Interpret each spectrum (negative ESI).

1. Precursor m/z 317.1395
57.0345	3	C3H5O-
111.0453	4	C6H7O2-
123.0818	5	C8H11O-
149.0609	3	C9H9O2-
161.0969	2	C11H13O-
209.0829	2	C11H13O4-
235.0974	7	C13H15O4- (loss of C5H6O)
247.0982	6	C14H15O4- (loss of C4H6O)
259.0971	3	C15H15O4- (loss of C3H6O)
271.1346	2	C17H19O3- (loss of CH2O2)
273.1491	2	C17H21O3- (loss of CO2)
275.1295	3	C16H19O4- (loss of C2H2O)
289.1437	3
317.1394	100	precursor
-> Composition C18H21O5-; not identified further. Confidence 1.00. Energy setting: 27.5.

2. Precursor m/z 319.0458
57.0345	14	C3H5O-
125.0246	77	C6H5O3-
137.0245	15	C7H5O3-
139.0403	9	C7H7O3-
151.0040	14
165.0195	19	C8H5O4-
167.0352	13	C8H7O4-
175.0037	27
178.9986	13
191.0354	14	C10H7O4-
193.0143	100	C9H5O5-
215.0349	9	C12H7O4-
257.0457	8	C14H9O5- (loss of CH2O3)
301.0355	10	C15H9O7- (loss of H2O)
-> Composition C15H11O8-; not identified further. Confidence 1.00. Energy setting: 27.5.

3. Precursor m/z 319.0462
57.0345	13	C3H5O-
125.0246	64	C6H5O3-
137.0246	10	C7H5O3-
139.0403	8	C7H7O3-
151.0037	12
165.0193	13	C8H5O4-
167.0351	9	C8H7O4-
175.0038	28
178.9988	14
191.0352	14	C10H7O4-
193.0143	100	C9H5O5-
215.0349	9	C12H7O4-
257.0452	8	C14H9O5- (loss of CH2O3)
301.0356	8	C15H9O7- (loss of H2O)
-> Composition C15H11O8-; not identified further. Confidence 1.00. Energy setting: 27.5.

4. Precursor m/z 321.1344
69.0930	4
95.0504	3
97.0298	3
111.0454	4	C6H7O2-
123.0816	4	C8H11O-
139.0404	8	C7H7O3-
151.0408	2
165.0922	19	C10H13O2-
209.0820	100	C11H13O4-
210.0852	4
221.0819	15	C12H13O4-
248.0690	10
277.1084	8	C15H17O5- (loss of C2H4O)
321.1342	26	precursor
-> Likely formula C17H22O6 ([M-H]-, ion C17H21O6-). Confidence 0.98. Energy setting: 27.5.

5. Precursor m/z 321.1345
79.0190	5	C5H3O-
111.0451	9	C6H7O2-
125.0608	12	C7H9O2-
167.0351	10	C8H7O4-
193.0142	10	C9H5O5-
206.0224	8
219.0666	8	C12H11O4-
220.0375	5
235.0612	24	C12H11O5- (loss of C5H10O)
237.0770	100	C12H13O5- (loss of C5H8O)
249.0768	35	C13H13O5- (loss of C4H8O)
251.0925	100	C13H15O5- (loss of C4H6O)
252.0957	6
321.1346	83	precursor
-> Likely formula C17H22O6 ([M-H]-, ion C17H21O6-). Confidence 0.99. Energy setting: 27.5.
Ranked candidates for C17H22O6 [M-H]-: C=C(C)C(O)Cc1c(O)c(C=O)c(O)c(C(=O)CC(C)C)c1O (in silico), p=0.22; something else, p=0.78

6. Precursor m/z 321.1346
69.0958	3
121.0658	1
124.0167	5	C6H4O3-•
149.0609	1	C9H9O2-
151.0402	6	C8H7O3-
165.0558	11	C9H9O3-
177.0558	15	C10H9O3-
191.0707	1
203.0719	1	C12H11O3-
219.1026	27	C13H15O3-
220.1055	1
263.0930	3	C14H15O5- (loss of C3H6O)
277.1447	13	C16H21O4- (loss of CO2)
321.1344	100	precursor
-> Likely formula C17H22O6 ([M-H]-, ion C17H21O6-). Confidence 0.98. Energy setting: 27.5.

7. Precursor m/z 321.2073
59.0138	100	C2H3O2-
69.0377	4
321.2070	48	precursor
-> Likely formula C19H30O4 ([M-H]-, ion C19H29O4-). Confidence 0.92. Energy setting: 27.5.

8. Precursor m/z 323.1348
58.0058	3
59.0138	100	C2H3O2-
71.0138	48	C3H3O2-
72.9930	3
83.0139	2
85.0295	9	C4H5O2-
87.0087	2
89.0245	59	C3H5O3-
95.0139	3
101.0245	31	C4H5O3-
113.0246	19	C5H5O3-
119.0350	28	C4H7O4-
179.0564	3
323.1347	82	precursor
-> Composition C13H23O9-; not identified further. Confidence 1.00. Energy setting: 27.5.

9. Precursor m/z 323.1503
85.0659	7	C5H9O-
135.0819	12	C9H11O-
179.0715	100	C10H11O3-
181.0872	11	C10H13O3-
207.0665	24	C11H11O4-
207.1389	7	C13H19O2-
222.0899	25	C12H14O4-•
236.1418	7
251.1295	11	C14H19O4- (loss of C3H4O2)
251.1653	96	C15H23O3- (loss of C2O3)
252.1686	7
279.1239	18	C15H19O5- (loss of C2H4O)
279.1600	51	C16H23O4- (loss of CO2)
323.1499	85	precursor
-> Likely formula C17H24O6 ([M-H]-, ion C17H23O6-). Confidence 0.95. Energy setting: 27.5.

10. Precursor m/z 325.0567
83.0503	4
93.0347	24	C6H5O-
107.0141	7
111.0091	3
111.0453	10	C6H7O2-
124.0165	4
125.0246	60	C6H5O3-
137.0248	8	C7H5O3-
140.0117	3
155.0351	7	C7H7O4-
168.0065	16	C7H4O5-•
169.0144	100	C7H5O5-
173.0454	3
325.0569	27	precursor
-> Likely formula C14H14O9 ([M-H]-, ion C14H13O9-). Confidence 0.99. Energy setting: 27.5.
Ranked candidates for C14H14O9 [M-H]-: 5-Galloylshikimic acid, O=C(O)C1=CC(O)C(O)C(OC(=O)c2cc(O)c(O)c(O)c2)C1, p=0.21; O=C(O)C1=CC(O)C(OC(=O)c2cc(O)c(O)c(O)c2)C(O)C1, p=0.07; something else, p=0.72

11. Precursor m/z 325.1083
134.0377	4	C8H6O2-•
163.0401	5	C9H7O3-
175.0403	6	C10H7O3-
188.0480	11	C11H8O3-•
189.0558	5	C11H9O3-
267.0658	5	C16H11O4- (loss of C3H6O)
281.0831	4	C17H13O4- (loss of C2H4O)
292.0744	5	C18H12O4-•
293.0822	10	C18H13O4- (loss of CH4O)
295.0616	12	C17H11O5- (loss of C2H6)
309.0771	16	C18H13O5- (loss of CH4)
310.0848	36	C18H14O5-•
311.0891	4
325.1079	100	precursor
-> Composition C19H17O5-; not identified further. Confidence 1.00. Energy setting: 27.5.

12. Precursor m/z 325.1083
163.0404	4	C9H7O3-
188.0481	12	C11H8O3-•
189.0558	4	C11H9O3-
202.0637	4	C12H10O3-•
209.1185	12
267.0663	5	C16H11O4- (loss of C3H6O)
281.0828	4	C17H13O4- (loss of C2H4O)
292.0738	4	C18H12O4-•
293.0823	9	C18H13O4- (loss of CH4O)
295.0613	11	C17H11O5- (loss of C2H6)
307.1919	12
309.0771	14	C18H13O5- (loss of CH4)
310.0847	28	C18H14O5-•
325.1083	100	precursor
-> Composition C19H17O5-; not identified further. Confidence 1.00. Energy setting: 27.5.

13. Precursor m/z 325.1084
134.0376	3	C8H6O2-•
160.0532	3	C10H8O2-•
163.0403	5	C9H7O3-
188.0481	13	C11H8O3-•
189.0556	3	C11H9O3-
202.0634	4	C12H10O3-•
267.0663	5	C16H11O4- (loss of C3H6O)
281.0826	4	C17H13O4- (loss of C2H4O)
292.0741	4	C18H12O4-•
293.0823	11	C18H13O4- (loss of CH4O)
295.0613	11	C17H11O5- (loss of C2H6)
309.0771	15	C18H13O5- (loss of CH4)
310.0848	24	C18H14O5-•
325.1083	100	precursor
-> Composition C19H17O5-; not identified further. Confidence 1.00. Energy setting: 27.5.

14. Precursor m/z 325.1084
134.0373	3	C8H6O2-•
163.0403	5	C9H7O3-
188.0481	12	C11H8O3-•
189.0559	3	C11H9O3-
202.0636	3	C12H10O3-•
239.0715	3	C15H11O3- (loss of C4H6O2)
267.0666	5	C16H11O4- (loss of C3H6O)
281.0817	4	C17H13O4- (loss of C2H4O)
292.0741	5	C18H12O4-•
293.0818	10	C18H13O4- (loss of CH4O)
295.0613	10	C17H11O5- (loss of C2H6)
309.0771	15	C18H13O5- (loss of CH4)
310.0847	25	C18H14O5-•
325.1082	100	precursor
-> Composition C19H17O5-; not identified further. Confidence 1.00. Energy setting: 27.5.

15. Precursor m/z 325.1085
134.0377	4	C8H6O2-•
163.0401	5	C9H7O3-
183.0665	8	C9H11O4-
188.0480	11	C11H8O3-•
202.0639	4	C12H10O3-•
209.1182	3
267.0662	5	C16H11O4- (loss of C3H6O)
292.0741	3
293.0818	6	C18H13O4- (loss of CH4O)
295.0614	10	C17H11O5- (loss of C2H6)
307.1915	4
309.0768	11	C18H13O5- (loss of CH4)
310.0847	37	C18H14O5-•
325.1079	100	precursor
-> Composition C19H17O5-; not identified further. Confidence 1.00. Energy setting: 27.5.

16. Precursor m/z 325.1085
221.0602	5	C15H9O2-
223.0755	5
237.0559	11	C15H9O3- (loss of C4H8O2)
239.0715	6	C15H11O3- (loss of C4H6O2)
249.0550	10
251.0338	6
267.0663	37	C16H11O4- (loss of C3H6O)
291.0666	6	C18H11O4- (loss of CH6O)
292.0737	11	C18H12O4-•
295.0613	100	C17H11O5- (loss of C2H6)
307.0990	11	C19H15O4- (loss of H2O)
310.0849	67	C18H14O5-•
311.0882	6
325.1080	96	precursor
-> Composition C19H17O5-; not identified further. Confidence 1.00. Energy setting: 27.5.

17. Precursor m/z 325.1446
69.0375	6
254.0585	70	C15H10O4-•
255.0630	5
267.1037	5	C17H15O3- (loss of C3H6O)
269.0812	5
277.0871	4	C18H13O3- (loss of C2H8O)
278.0946	13	C18H14O3-•
291.1032	5	C19H15O3- (loss of CH6O)
293.1185	21	C19H17O3- (loss of CH4O)
295.0978	14	C18H15O4- (loss of C2H6)
309.1136	10	C19H17O4- (loss of CH4)
310.1212	76	C19H18O4-•
311.1241	6
325.1445	100	precursor
-> Likely formula C20H22O4 ([M-H]-, ion C20H21O4-). Confidence 1.00. Energy setting: 27.5.

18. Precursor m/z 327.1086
59.0138	2
71.0138	2
79.0554	4	C6H7-
105.0345	6	C7H5O-
121.0658	5	C8H9O-
123.0453	18	C7H7O2-
149.0244	13	C8H5O3-
165.0557	100	C9H9O3-
166.0591	3
327.1112	2	precursor
-> Likely formula C15H20O8 ([M-H]-, ion C15H19O8-). Confidence 0.95. Energy setting: 27.5.

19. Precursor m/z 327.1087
59.0138	2
119.0504	7	C8H7O-
123.0454	5	C7H7O2-
129.0348	11	C9H5O-
137.0247	4	C7H5O3-
146.0377	2
147.0453	54	C9H7O2-
149.0247	4
161.0242	2
164.0480	3
165.0195	9	C8H5O4-
165.0557	100	C9H9O3-
166.0591	4
177.0194	4	C9H5O4-
-> Likely formula C15H20O8 ([M-H]-, ion C15H19O8-). Confidence 0.97. Energy setting: 27.5.

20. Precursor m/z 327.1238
121.0297	5	C7H5O2-
134.0376	8	C8H6O2-•
135.0454	7	C8H7O2-
147.0453	9	C9H7O2-
149.0609	5	C9H9O2-
161.0608	5	C10H9O2-
165.0558	4	C9H9O3-
240.0427	5	C14H8O4-•
269.0820	12	C16H13O4- (loss of C3H6O)
270.0897	19	C16H14O4-•
297.0769	5	C17H13O5- (loss of C2H6)
311.0929	5	C18H15O5- (loss of CH4)
312.1003	17	C18H16O5-•
327.1237	100	precursor
-> Composition C19H19O5-; not identified further. Confidence 1.00. Energy setting: 27.5.

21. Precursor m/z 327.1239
121.0296	5	C7H5O2-
123.0455	4	C7H7O2-
134.0376	7	C8H6O2-•
135.0455	6	C8H7O2-
147.0453	9	C9H7O2-
149.0611	5	C9H9O2-
161.0611	5	C10H9O2-
190.0636	4	C11H10O3-•
240.0430	5	C14H8O4-•
269.0821	12	C16H13O4- (loss of C3H6O)
270.0898	18	C16H14O4-•
311.0928	5	C18H15O5- (loss of CH4)
312.1005	17	C18H16O5-•
327.1239	100	precursor
-> Composition C19H19O5-; not identified further. Confidence 1.00. Energy setting: 27.5.

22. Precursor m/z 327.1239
69.0933	2
108.0218	100	C6H4O2-•
123.0453	66	C7H7O2-
129.0924	5	C7H13O2-
155.1080	4
171.1031	2
175.0765	17	C11H11O2-
185.1182	8
197.1185	6
203.0715	64	C12H11O3-
204.0751	3
309.2065	5
312.0641	14
327.1238	13	precursor
-> Composition C19H19O5-; not identified further. Confidence 1.00. Energy setting: 27.5.

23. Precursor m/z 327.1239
121.0296	10	C7H5O2-
134.0374	11	C8H6O2-•
136.0170	12	C7H4O3-•
149.0611	15	C9H9O2-
172.0531	37	C11H8O2-•
277.0871	15	C18H13O3- (loss of CH6O2)
278.0945	17	C18H14O3-•
279.0660	13	C17H11O4- (loss of C2H8O)
293.0821	35	C18H13O4- (loss of CH6O)
294.0899	85	C18H14O4-•
297.1127	11	C18H17O4- (loss of CH2O)
309.1134	100	C19H17O4- (loss of H2O)
312.0995	12
327.1235	79	precursor
-> Composition C19H19O5-; not identified further. Confidence 1.00. Energy setting: 27.5.

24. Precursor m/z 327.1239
69.0963	5
123.0451	4	C7H7O2-
125.0974	11	C8H13O-
134.0374	7	C8H6O2-•
135.0457	5	C8H7O2-
147.0454	9	C9H7O2-
149.0608	5	C9H9O2-
240.0426	5	C14H8O4-•
252.0786	4	C16H12O3-•
269.0819	13	C16H13O4- (loss of C3H6O)
270.0896	17	C16H14O4-•
311.0928	5	C18H15O5- (loss of CH4)
312.1000	17	C18H16O5-•
327.1239	100	precursor
-> Composition C19H19O5-; not identified further. Confidence 1.00. Energy setting: 27.5.

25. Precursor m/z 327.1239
121.0297	9	C7H5O2-
134.0376	11	C8H6O2-•
149.0609	12	C9H9O2-
172.0532	35	C11H8O2-•
203.0716	15	C12H11O3-
266.0946	9
277.0868	12	C18H13O3- (loss of CH6O2)
278.0945	16	C18H14O3-•
279.0664	9	C17H11O4- (loss of C2H8O)
293.0819	28	C18H13O4- (loss of CH6O)
294.0899	79	C18H14O4-•
297.1129	28	C18H17O4- (loss of CH2O)
309.1134	100	C19H17O4- (loss of H2O)
327.1235	47	precursor
-> Composition C19H19O5-; not identified further. Confidence 1.00. Energy setting: 27.5.

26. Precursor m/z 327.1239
121.0296	10	C7H5O2-
134.0374	11	C8H6O2-•
136.0170	12	C7H4O3-•
149.0611	15	C9H9O2-
172.0531	37	C11H8O2-•
277.0871	15	C18H13O3- (loss of CH6O2)
278.0945	17	C18H14O3-•
279.0660	13	C17H11O4- (loss of C2H8O)
293.0821	35	C18H13O4- (loss of CH6O)
294.0899	85	C18H14O4-•
297.1127	11	C18H17O4- (loss of CH2O)
309.1134	100	C19H17O4- (loss of H2O)
312.0995	12
327.1235	79	precursor
-> Composition C19H19O5-; not identified further. Confidence 1.00. Energy setting: 27.5.

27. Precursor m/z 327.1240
108.0218	100	C6H4O2-•
111.0816	9	C7H11O-
123.0453	64	C7H7O2-
125.0972	12	C8H13O-
155.1079	8
171.1027	18
175.0765	19	C11H11O2-
190.0634	8
203.0715	64	C12H11O3-
204.0765	6
297.0764	7	C17H13O5- (loss of C2H6)
311.0917	9
312.1002	20	C18H16O5-•
327.1241	79	precursor
-> Composition C19H19O5-; not identified further. Confidence 1.00. Energy setting: 27.5.

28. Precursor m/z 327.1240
121.0295	9	C7H5O2-
134.0376	11	C8H6O2-•
149.0610	11	C9H9O2-
172.0532	31	C11H8O2-•
203.0714	14	C12H11O3-
265.0872	10	C17H13O3- (loss of C2H6O2)
277.0869	13	C18H13O3- (loss of CH6O2)
278.0949	17	C18H14O3-•
293.0822	26	C18H13O4- (loss of CH6O)
294.0899	82	C18H14O4-•
297.1122	28
309.1134	100	C19H17O4- (loss of H2O)
310.1172	9
327.1227	37	precursor
-> Composition C19H19O5-; not identified further. Confidence 1.00. Energy setting: 27.5.

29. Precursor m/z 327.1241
149.0608	21	C9H9O2-
163.0764	23	C10H11O2-
191.0716	21	C11H11O3-
238.0998	18	C16H14O2-•
277.0871	18	C18H13O3- (loss of CH6O2)
278.0946	35	C18H14O3-•
282.0894	47	C17H14O4-•
293.0817	40	C18H13O4- (loss of CH6O)
294.0900	58	C18H14O4-•
297.1130	71	C18H17O4- (loss of CH2O)
309.1134	100	C19H17O4- (loss of H2O)
311.0561	34
312.1001	15	C18H16O5-•
327.1241	33	precursor
-> Composition C19H19O5-; not identified further. Confidence 1.00. Energy setting: 27.5.

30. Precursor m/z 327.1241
136.0168	4
238.0623	4
239.0715	4	C15H11O3- (loss of C4H8O2)
247.0985	2
266.0583	4
269.0820	66	C16H13O4- (loss of C3H6O)
270.0848	5
297.0770	50	C17H13O5- (loss of C2H6)
298.0804	4
311.0570	3
312.1005	100	C18H16O5-•
313.1041	8
327.1238	70	precursor
-> Composition C19H19O5-; not identified further. Confidence 1.00. Energy setting: 27.5.

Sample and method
Study organism: Callistemon rigidus
MS platform: Q Exactive
Title: Reference metabolome of Callistemon rigidus, several tissues, redundant spectra removed
